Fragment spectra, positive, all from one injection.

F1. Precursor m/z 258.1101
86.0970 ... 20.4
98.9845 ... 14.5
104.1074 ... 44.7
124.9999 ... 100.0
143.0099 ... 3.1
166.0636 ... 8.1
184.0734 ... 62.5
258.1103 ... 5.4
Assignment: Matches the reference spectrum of Glycero-3-phosphocholine. Formula C8H20NO6P, ion [M+H]+, structure C[N+](C)(C)CCOP(=O)([O-])OCC(O)CO. Compound class: Lipids and lipid-like molecules > Glycerophospholipids. Observed at 0.3 min.
Peak assignments: 86.0970 C5H12N+ (C3H9O6P lost); 98.9845 H4O4P+ (C8H17NO2 lost); 104.1074 C5H14NO+ choline; 124.9999 C2H6O4P+ (C6H15NO2 lost); 166.0636 C5H13NO3P+ (*P(=O)([O-])OCC[N+](C)(C)C); 184.0734 C5H15NO4P+ phosphocholine head group; 258.1103 C8H21NO6P+ (precursor)

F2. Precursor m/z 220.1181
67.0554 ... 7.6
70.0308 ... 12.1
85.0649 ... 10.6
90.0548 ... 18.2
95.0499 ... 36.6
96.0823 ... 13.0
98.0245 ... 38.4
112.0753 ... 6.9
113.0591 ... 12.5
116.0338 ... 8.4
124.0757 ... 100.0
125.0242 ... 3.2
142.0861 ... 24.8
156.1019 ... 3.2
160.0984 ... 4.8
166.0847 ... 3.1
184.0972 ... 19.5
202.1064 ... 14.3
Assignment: Best structure, with high confidence: pantothenic acid, CC(C)(CO)C(O)C(=O)NCCC(=O)O (C9H17NO5, [M+H]+). Likely class: Organooxygen compounds. (p = 0.95). Observed at 0.5 min.
Peak assignments: 85.0649 C5H9O+ (C4H9NO4 lost); 90.0548 C3H8NO2+ (C6H10O3 lost); 95.0499 C6H7O+ (C3H11NO4 lost); 98.0245 C4H4NO2+ (C5H14O3 lost); 112.0753 C6H10NO+ (C3H8O4 lost); 113.0591 C6H9O2+ (C3H9NO3 lost); 116.0338 C4H6NO3+ (*C(=O)NCCC(=O)O); 124.0757 C7H10NO+ (C2H8O4 lost); 142.0861 C7H12NO2+ (C2H6O3 lost); 184.0972 C9H14NO3+ (2 H2O lost)
Structure candidates for C9H17NO5 [M+H]+, most likely first: pantothenic acid, CC(C)(CO)C(O)C(=O)NCCC(=O)O, p=95%; something else, p=5%

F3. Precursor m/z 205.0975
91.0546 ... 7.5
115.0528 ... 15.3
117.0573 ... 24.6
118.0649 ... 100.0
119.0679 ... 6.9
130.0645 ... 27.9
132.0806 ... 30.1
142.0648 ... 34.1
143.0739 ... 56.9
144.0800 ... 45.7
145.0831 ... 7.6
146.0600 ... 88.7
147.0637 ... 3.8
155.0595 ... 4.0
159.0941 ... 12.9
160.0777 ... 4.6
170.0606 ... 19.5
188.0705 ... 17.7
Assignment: [M+H]+ of Tryptophan (C11H12N2O2); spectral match. NC(Cc1c[nH]c2ccccc12)C(=O)O. Observed at 0.9 min.
Peak assignments: 91.0546 C7H7+ (C4H6N2O2 lost); 117.0573 C8H7N+•; 118.0649 C8H8N+ (*c1c[nH]c2ccccc12); 130.0645 C9H8N+ indolylmethyl (quinolinium); 132.0806 C9H10N+ (*Cc1c[nH]c2ccccc12); 142.0648 C10H8N+ (CH5NO2 lost); 143.0739 C10H9N+•; 144.0800 C10H10N+ (CH3NO2 lost); 146.0600 C9H8NO+ (C2H5NO lost); 170.0606 C11H8NO+ (H2O + NH3 lost); 188.0705 C11H10NO2+ (NH3 lost)

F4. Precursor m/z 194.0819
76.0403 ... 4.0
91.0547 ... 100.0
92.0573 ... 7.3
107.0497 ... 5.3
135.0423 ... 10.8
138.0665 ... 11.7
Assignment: The ion is C10H12NO3+. (p = 1.00). Observed at 2.1 min.
Peak assignments: 76.0403 C2H6NO2+ (C8H6O lost); 91.0547 C7H7+ (C3H5NO3 lost); 107.0497 C7H7O+ (C3H5NO2 lost)

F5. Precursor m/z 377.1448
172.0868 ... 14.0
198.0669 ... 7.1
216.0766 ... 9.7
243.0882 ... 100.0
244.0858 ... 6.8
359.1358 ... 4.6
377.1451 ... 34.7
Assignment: [M+H]+ of Riboflavin (C17H20N4O6); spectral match. Cc1cc2nc3c(=O)[nH]c(=O)nc-3n(CC(O)C(O)C(O)CO)c2cc1C. Class: Organoheterocyclic compounds / Pteridines and derivatives. Observed at 3.2 min.
Peak assignments: 172.0868 C10H10N3+; 198.0669 C11H8N3O+ (C6H13NO5 lost); 243.0882 C12H11N4O2+ (*n1c2nc(=O)[nH]c(=O)c-2nc2cc(C)c(C)cc21); 359.1358 C17H19N4O5+ (H2O lost); 377.1451 C17H21N4O6+ (precursor)

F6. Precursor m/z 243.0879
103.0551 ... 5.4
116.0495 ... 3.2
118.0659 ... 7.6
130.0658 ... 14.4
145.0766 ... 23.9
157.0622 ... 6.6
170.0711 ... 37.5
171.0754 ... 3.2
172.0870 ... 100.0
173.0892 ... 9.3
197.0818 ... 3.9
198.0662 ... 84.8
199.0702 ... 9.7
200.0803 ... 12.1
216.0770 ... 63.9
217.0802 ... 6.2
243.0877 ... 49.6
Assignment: [M+H]+, C12H10N4O2, Cc1cc2nc3[nH]c(=O)[nH]c(=O)c3nc2cc1C, lumichrome [level 2]. Observed at 4.0 min.
Peak assignments: 103.0551 C8H7+ (C4H4N4O2 lost); 118.0659 C8H8N+ (C4H3N3O2 lost); 130.0658 C9H8N+ (C3H3N3O2 lost); 145.0766 C9H9N2+ (C3H2N2O2 lost); 170.0711 C10H8N3+ (C2H3NO2 lost); 172.0870 C10H10N3+ (C2HNO2 lost); 197.0818 C11H9N4+ (CH2O2 lost); 198.0662 C11H8N3O+ (CH3NO lost); 216.0770 C11H10N3O2+ (HCN lost); 243.0877 C12H11N4O2+ (precursor)

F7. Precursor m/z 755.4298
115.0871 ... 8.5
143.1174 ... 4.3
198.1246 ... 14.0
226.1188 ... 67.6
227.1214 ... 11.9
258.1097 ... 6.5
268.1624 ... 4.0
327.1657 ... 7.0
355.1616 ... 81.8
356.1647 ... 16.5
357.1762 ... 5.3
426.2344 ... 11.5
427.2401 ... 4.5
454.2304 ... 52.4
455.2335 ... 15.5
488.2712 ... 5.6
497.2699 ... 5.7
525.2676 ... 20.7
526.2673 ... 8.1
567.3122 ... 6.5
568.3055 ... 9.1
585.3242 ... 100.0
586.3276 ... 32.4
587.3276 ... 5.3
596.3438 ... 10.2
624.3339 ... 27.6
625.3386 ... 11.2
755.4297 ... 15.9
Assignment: C34H59N8O11+; most likely C34H58N8O11 as [M+H]+. No structure assigned. (p = 0.91). Observed at 4.0 min.
Peak assignments: 115.0871 C5H11N2O+; 143.1174 C7H15N2O+; 198.1246 C9H16N3O2+; 226.1188 C10H16N3O3+; 258.1097 C11H12N7O+; 268.1624 C8H22N5O5+; 355.1616 C15H23N4O6+; 454.2304 C20H32N5O7+; 488.2712 C21H38N5O8+; 525.2676 C23H37N6O8+; 585.3242 C26H45N6O9+ (C8H14N2O2 lost); 624.3339 C28H46N7O9+ (C6H13NO2 lost); 755.4297 C34H59N8O11+ (precursor)

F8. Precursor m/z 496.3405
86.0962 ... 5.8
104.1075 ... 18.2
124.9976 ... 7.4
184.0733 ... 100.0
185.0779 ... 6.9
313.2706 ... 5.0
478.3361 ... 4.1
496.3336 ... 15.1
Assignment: Level 3: LPC 16:0 | C24H50NO7P | [M+H]+. Observed at 7.0 min.
Peak assignments: 86.0962 C5H12N+; 104.1075 C5H14NO+; 184.0733 C5H15NO4P+

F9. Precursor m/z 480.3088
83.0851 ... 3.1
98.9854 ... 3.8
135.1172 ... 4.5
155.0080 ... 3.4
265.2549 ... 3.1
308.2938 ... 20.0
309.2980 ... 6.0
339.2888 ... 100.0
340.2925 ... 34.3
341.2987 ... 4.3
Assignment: lysophosphatidylethanolamine; LPE 18:1; C23H46NO7P; [M+H]+. Observed at 7.1 min.
Peak assignments: 135.1172 C10H15+; 339.2888 C21H39O3+ (C2H8NO4P lost)

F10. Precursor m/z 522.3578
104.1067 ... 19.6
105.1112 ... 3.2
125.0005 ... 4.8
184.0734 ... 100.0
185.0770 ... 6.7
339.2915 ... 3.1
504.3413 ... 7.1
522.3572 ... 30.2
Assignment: lysophosphatidylcholine; LPC 18:1; C26H52NO7P; [M+H]+. Observed at 7.2 min.
Peak assignments: 104.1067 C5H14NO+; 125.0005 C2H6O4P+; 184.0734 C5H15NO4P+; 522.3572 C26H53NO7P+ (precursor)

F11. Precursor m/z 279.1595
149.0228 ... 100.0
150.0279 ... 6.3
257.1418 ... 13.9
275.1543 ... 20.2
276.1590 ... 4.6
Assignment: C16H23O4+; most likely C16H22O4 as [M+H]+. No structure assigned. Likely class: Benzene and substituted derivatives. (p = 0.90). Observed at 7.4 min.
Peak assignments: 149.0228 C8H5O3+ (C8H18O lost)
Structure candidates for C16H22O4 [M+H]+, most likely first: Dibutyl phthalate, CCCCOC(=O)c1ccccc1C(=O)OCCCC, p=30%; Diisobutyl phthalate, CC(C)COC(=O)c1ccccc1C(=O)OCC(C)C, p=9%; Octyl hydrogen phthalate, CCCCCCCCOC(=O)c1ccccc1C(=O)O, p=5%; something else, p=56%

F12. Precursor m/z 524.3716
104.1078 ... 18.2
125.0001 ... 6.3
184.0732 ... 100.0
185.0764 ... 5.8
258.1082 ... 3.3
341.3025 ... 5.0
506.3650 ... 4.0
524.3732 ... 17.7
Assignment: lysophosphatidylcholine; LPC 18:0; C26H54NO7P; [M+H]+. Observed at 7.6 min.
Peak assignments: 104.1078 C5H14NO+; 125.0001 C2H6O4P+; 184.0732 C5H15NO4P+; 524.3732 C26H55NO7P+ (precursor)

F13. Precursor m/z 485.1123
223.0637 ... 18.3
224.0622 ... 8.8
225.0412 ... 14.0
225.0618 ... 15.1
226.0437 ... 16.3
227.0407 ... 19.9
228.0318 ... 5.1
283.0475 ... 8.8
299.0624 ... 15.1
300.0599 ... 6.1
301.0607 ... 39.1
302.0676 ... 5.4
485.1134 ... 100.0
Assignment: The ion is C23H21F3N2NaO3S+. This ion alone may not settle the call. (p = 0.90). Observed at 8.2 min.
Peak assignments: 223.0637 C12H9FN2Na+; 225.0618 C9H9F3N2Na+; 226.0437 C12H7F2NNa+; 227.0407 C8H7F3N2NaO+; 300.0599 C18H9F2NNa+ (C5H12FNO3S lost); 301.0607 C16H11F2N2S+ (C7H10FNaO3 lost); 302.0676 C11H14F3N2NaOS+•; 485.1134 C23H21F3N2NaO3S+ (precursor)

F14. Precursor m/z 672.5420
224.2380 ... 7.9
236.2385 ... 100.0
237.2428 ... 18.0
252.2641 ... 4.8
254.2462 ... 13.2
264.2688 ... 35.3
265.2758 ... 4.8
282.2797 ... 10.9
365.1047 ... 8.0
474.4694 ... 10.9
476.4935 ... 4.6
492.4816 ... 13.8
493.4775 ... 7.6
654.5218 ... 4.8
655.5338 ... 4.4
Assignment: Lipid: HexCer 32:1;O2 (C38H73NO8, [M+H]+). Sum composition; the individual chains are not resolved. Observed at 9.9 min.
Peak assignments: 224.2380 C15H30N+; 236.2385 C16H30N+; 264.2688 C18H34N+; 282.2797 C18H36NO+; 493.4775 C36H61+ (C2H13NO8 lost)

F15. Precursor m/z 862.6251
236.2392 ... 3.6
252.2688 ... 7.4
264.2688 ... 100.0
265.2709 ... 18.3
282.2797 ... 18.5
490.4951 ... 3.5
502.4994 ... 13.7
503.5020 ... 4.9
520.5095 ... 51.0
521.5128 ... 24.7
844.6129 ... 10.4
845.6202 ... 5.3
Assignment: C46H87NO13, seen as [M+H]+: Hex2Cer 18:1;O2/16:0. Compound class: dihexosylceramide. Observed at 10.1 min.
Peak assignments: 252.2688 C17H34N+; 264.2688 C18H34N+; 282.2797 C18H36NO+; 502.4994 C34H64NO+; 520.5095 C34H66NO2+; 844.6129 C46H86NO12+ (H2O lost)

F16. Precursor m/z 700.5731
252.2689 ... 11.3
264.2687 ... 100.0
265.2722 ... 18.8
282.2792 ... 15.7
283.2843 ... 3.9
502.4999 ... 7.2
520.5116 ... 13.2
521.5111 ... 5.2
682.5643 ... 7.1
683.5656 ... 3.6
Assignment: Lipid: HexCer 18:1;O2/16:0 (C40H77NO8, [M+H]+). Observed at 10.4 min.
Peak assignments: 252.2689 C17H34N+; 264.2687 C18H34N+; 282.2792 C18H36NO+; 502.4999 C34H64NO+ (C6H14O7 lost); 682.5643 C40H76NO7+ (H2O lost)

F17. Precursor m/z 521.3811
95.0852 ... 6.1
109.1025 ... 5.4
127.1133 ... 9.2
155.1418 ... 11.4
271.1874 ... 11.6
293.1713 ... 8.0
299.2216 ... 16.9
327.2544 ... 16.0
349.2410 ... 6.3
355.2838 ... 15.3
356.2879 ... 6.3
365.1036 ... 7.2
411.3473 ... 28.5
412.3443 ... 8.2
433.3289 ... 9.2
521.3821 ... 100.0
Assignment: C29H54NaO6+; most likely C29H54O6 as [M+Na]+. No structure assigned. Likely class: Glycerolipids. (p = 0.97). Observed at 10.8 min.
Peak assignments: 95.0852 C7H11+; 271.1874 C13H28NaO4+; 299.2216 C17H31O4+; 327.2544 C19H35O4+ (C10H19NaO2 lost); 355.2838 C21H39O4+ (C8H15NaO2 lost); 411.3473 C25H47O4+ (C4H7NaO2 lost); 433.3289 C25H46NaO4+ (C4H8O2 lost); 521.3821 C29H54NaO6+ (precursor)

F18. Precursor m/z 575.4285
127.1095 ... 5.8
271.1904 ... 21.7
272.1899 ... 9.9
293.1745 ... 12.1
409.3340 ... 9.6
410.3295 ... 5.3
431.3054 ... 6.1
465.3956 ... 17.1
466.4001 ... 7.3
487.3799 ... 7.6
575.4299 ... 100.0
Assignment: C33H60NaO6+; most likely C33H60O6 as [M+Na]+. No structure assigned. Likely class: Glycerolipids. (p = 0.96). Observed at 11.3 min.
Peak assignments: 271.1904 C15H27O4+; 293.1745 C17H25O4+; 465.3956 C29H53O4+ (C4H7NaO2 lost); 487.3799 C31H51O4+ (C2H9NaO2 lost); 575.4299 C33H60NaO6+ (precursor)

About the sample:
Source given for the study: food fermentation metagenome
Acquired on: maXis
Preparation in this study: Ethanol extraction (FoodOmics protocol); C18 reversed-phase UHPLC on a Bruker maXis Impact QTOF, positive polarity, LC-MS and LC-MS/MS.
Method: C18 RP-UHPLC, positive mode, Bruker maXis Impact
Treatment: fermented with yogurt culture
Extract: ethanol
Material: yogurt (milk with yogurt culture)
Dataset: Qiime2 Metabolomics Plugin - Tutorial - Longitudinal Data
